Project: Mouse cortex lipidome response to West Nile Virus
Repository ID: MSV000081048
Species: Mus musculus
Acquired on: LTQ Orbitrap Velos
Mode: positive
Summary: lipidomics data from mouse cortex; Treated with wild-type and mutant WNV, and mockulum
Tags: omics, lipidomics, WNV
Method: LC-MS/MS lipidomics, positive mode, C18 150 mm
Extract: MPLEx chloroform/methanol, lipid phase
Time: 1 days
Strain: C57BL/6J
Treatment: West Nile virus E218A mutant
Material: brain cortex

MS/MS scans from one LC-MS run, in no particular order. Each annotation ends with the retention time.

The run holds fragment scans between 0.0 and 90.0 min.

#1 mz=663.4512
{383.140, 69} C22H24O4P+|{439.203, 398} C26H32O4P+|{495.265, 999} C30H40O4P+|{551.328, 175} C34H48O4P+
Result: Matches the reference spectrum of Tris(2,4-di-tert-butylphenyl)phosphate. Formula C42H63O4P, ion [M+H]+, structure c1c(C(C)(C)C)ccc(OP(=O)(Oc2ccc(C(C)(C)C)cc2C(C)(C)C)Oc2ccc(C(C)(C)C)cc2C(C)(C)C)c1C(C)(C)C. Observed at 71.53 min.

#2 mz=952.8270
{91.054, 120} C7H7+|{95.085, 307} C7H11+|{97.101, 134} C7H13+|{109.101, 210} C8H13+|{117.070, 99} C9H9+|{119.085, 105} C9H11+|{123.117, 135} C9H15+|{131.085, 126} C10H11+|{133.101, 96} C10H13+|{145.101, 105} C11H13+|{267.268, 106} C18H35O+|{341.304, 137} C21H41O3+|{607.565, 999} C39H75O4+|{651.533, 424} C43H71O4+
Result: Lipid: TG 58:6 (C61H106O6, [M+NH4]+). Sum composition; the individual chains are not resolved. Observed at 71.81 min.

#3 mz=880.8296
{95.085, 128} C7H11+|{97.101, 67} C7H13+|{109.101, 98} C8H13+|{111.117, 40}|{123.117, 64} C9H15+|{137.132, 42} C10H17+|{239.237, 56} C16H31O+|{267.268, 70} C18H35O+|{341.305, 21}|{551.505, 25}|{579.534, 999} C37H71O4+|{607.565, 442} C39H75O4+
Result: [M+NH4]+ of TG 52:0, C55H106O6 (rule-based lipid annotation). Observed at 72.76 min.

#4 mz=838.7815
{95.086, 170} C7H11+|{97.101, 66} C7H13+|{109.101, 149} C8H13+|{111.117, 33}|{123.117, 100} C9H15+|{137.132, 48} C10H17+|{184.073, 464}|{239.236, 126} C16H31O+|{537.487, 189} C34H65O4+|{551.503, 518} C35H67O4+|{565.518, 999} C36H69O4+|{579.534, 158} C37H71O4+|{593.546, 41}|{773.540, 43}
Result: Level 3: TG 49:0 | C52H100O6 | [M+NH4]+. Observed at 71.74 min.

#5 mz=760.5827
{184.012, 999}|{431.211, 38}|{504.187, 30}|{505.157, 41}|{675.567, 44} C39H80O6P+ (C3H3NO2 lost)|{700.425, 37}|{702.499, 22}|{742.646, 110}|{743.591, 55}
Result: The ion is C42H83NO8P+. Class: Glycerophospholipids. Confidence 0.97. Observed at 83.97 min.

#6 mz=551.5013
{95.086, 479} C7H11+|{97.101, 170} C7H13+|{109.101, 341} C8H13+|{111.117, 56} C8H15+|{123.117, 215} C9H15+|{125.132, 34} C9H17+|{137.132, 106} C10H17+|{139.148, 12}|{151.148, 44} C11H19+|{165.164, 31} C12H21+|{221.226, 58} C16H29+|{239.237, 267} C16H31O+|{495.266, 13}|{551.504, 999} C35H67O4+ (precursor)
Result: The ion is C35H67O4+. Confidence 1.00. Observed at 71.42 min.

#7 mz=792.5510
{264.299, 22}|{612.695, 29}|{630.895, 24}|{651.532, 999}|{749.551, 76} C44H78O7P+ (HNCO lost)|{774.609, 36}
Result: Level 3: PE 40:6 | C45H78NO8P | [M+H]+. Only the total of carbons and double bonds is known. Observed at 77.57 min.

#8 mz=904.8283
{95.085, 201} C7H11+|{97.101, 93} C7H13+|{109.101, 151} C8H13+|{111.117, 63} C8H15+|{121.101, 77} C9H13+|{123.117, 85} C9H15+|{135.117, 87} C10H15+|{247.242, 59} C18H31+|{265.252, 192} C18H33O+|{293.283, 76} C20H37O+|{577.519, 451} C37H69O4+|{603.534, 317} C39H71O4+|{605.549, 999} C39H73O4+|{631.565, 355} C41H75O4+
Result: triacylglycerol; TG 54:2; C57H106O6; [M+NH4]+. Observed at 72.08 min.

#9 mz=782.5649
{125.000, 23}|{146.981, 369} C2H5NaO4P+|{184.073, 999}|{264.269, 40} C18H34N+|{577.518, 147}|{599.500, 215}|{723.491, 65} C39H73NaO8P+ (C3H9N lost)|{782.563, 28} C42H82NNaO8P+ (precursor)
Result: The ion is C42H82NNaO8P+. Class: Glycerophospholipids. Confidence 0.97. Observed at 78.57 min.

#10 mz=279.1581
{95.085, 190} C7H11+|{109.100, 215} C8H13+|{121.101, 182} C9H13+|{123.080, 163} C8H11O+|{123.117, 112} C9H15+|{135.117, 121} C10H15+|{139.075, 88} C8H11O2+|{149.023, 999} C8H5O3+|{243.137, 111} C16H19O2+ (2 H2O lost)|{256.108, 76}|{261.164, 87}|{261.220, 238}|{261.257, 92}|{262.223, 133}
Result: C16H23O4+; most likely C16H22O4 as [M+H]+. No structure assigned. Class: Benzene and substituted derivatives. Confidence 0.91. Observed at 74.94 min.
Chance of each structure for C16H22O4 [M+H]+: Dibutyl phthalate, CCCCOC(=O)c1ccccc1C(=O)OCCCC (0.09); Octyl hydrogen phthalate, CCCCCCCCOC(=O)c1ccccc1C(=O)O (0.03); not listed (0.88)
